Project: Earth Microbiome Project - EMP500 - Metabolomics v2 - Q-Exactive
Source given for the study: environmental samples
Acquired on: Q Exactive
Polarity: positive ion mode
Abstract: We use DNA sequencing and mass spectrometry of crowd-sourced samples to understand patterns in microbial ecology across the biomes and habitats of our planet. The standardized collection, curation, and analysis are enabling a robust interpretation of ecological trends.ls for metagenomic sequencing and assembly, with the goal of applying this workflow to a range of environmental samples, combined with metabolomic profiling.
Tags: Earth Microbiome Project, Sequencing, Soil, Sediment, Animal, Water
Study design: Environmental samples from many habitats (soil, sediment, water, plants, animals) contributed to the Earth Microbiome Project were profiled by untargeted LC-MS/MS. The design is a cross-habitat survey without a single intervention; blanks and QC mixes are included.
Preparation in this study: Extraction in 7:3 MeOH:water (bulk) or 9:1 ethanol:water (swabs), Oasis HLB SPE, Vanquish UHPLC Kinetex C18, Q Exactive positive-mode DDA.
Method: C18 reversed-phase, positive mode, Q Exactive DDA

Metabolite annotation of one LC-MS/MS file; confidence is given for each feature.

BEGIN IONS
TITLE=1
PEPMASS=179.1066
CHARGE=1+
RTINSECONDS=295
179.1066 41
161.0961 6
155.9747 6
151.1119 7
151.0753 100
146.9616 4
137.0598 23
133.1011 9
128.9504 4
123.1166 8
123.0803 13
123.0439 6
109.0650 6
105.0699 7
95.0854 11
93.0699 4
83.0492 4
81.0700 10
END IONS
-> Ion formula C11H15O2+; adduct and structure open. Confidence 1.00.
Assigned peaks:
81.0700 = C6H9+ (loss of C5H6O2)
93.0699 = C7H9+ (loss of C4H6O2)
95.0854 = C7H11+ (loss of C4H4O2)
105.0699 = C8H9+ (loss of C3H6O2)
109.0650 = C7H9O+ (loss of C4H6O)
123.0439 = C7H7O2+ (loss of C4H8)
123.0803 = C8H11O+ (loss of C3H4O)
123.1166 = C9H15+ (loss of C2O2)
133.1011 = C10H13+ (loss of CH2O2)
137.0598 = C8H9O2+ (loss of C3H6)
151.0753 = C9H11O2+ (loss of C2H4)
151.1119 = C10H15O+ (loss of CO)
161.0961 = C11H13O+ (loss of H2O)
179.1066 = C11H15O2+ (precursor)

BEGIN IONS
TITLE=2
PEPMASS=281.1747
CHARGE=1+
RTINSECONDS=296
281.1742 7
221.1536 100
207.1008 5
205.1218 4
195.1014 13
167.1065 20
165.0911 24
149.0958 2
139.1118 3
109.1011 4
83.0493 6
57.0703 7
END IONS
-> Ion formula C16H25O4+; adduct and structure open. Confidence 1.00.
Assigned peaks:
57.0703 = C4H9+
83.0493 = C5H7O+
165.0911 = C10H13O2+
167.1065 = C10H15O2+
195.1014 = C11H15O3+ (loss of C5H10O)
207.1008 = C12H15O3+ (loss of C4H10O)
221.1536 = C14H21O2+ (loss of C2H4O2)
281.1742 = C16H25O4+ (precursor)

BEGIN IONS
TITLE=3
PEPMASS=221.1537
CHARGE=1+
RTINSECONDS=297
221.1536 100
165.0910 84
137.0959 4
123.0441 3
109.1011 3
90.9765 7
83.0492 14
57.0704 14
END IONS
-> Ion formula C14H21O2+; adduct and structure open. Confidence 1.00.
Assigned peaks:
57.0704 = C4H9+
83.0492 = C5H7O+
137.0959 = C9H13O+ (loss of C5H8O)
165.0910 = C10H13O2+ (loss of C4H8)
221.1536 = C14H21O2+ (precursor)
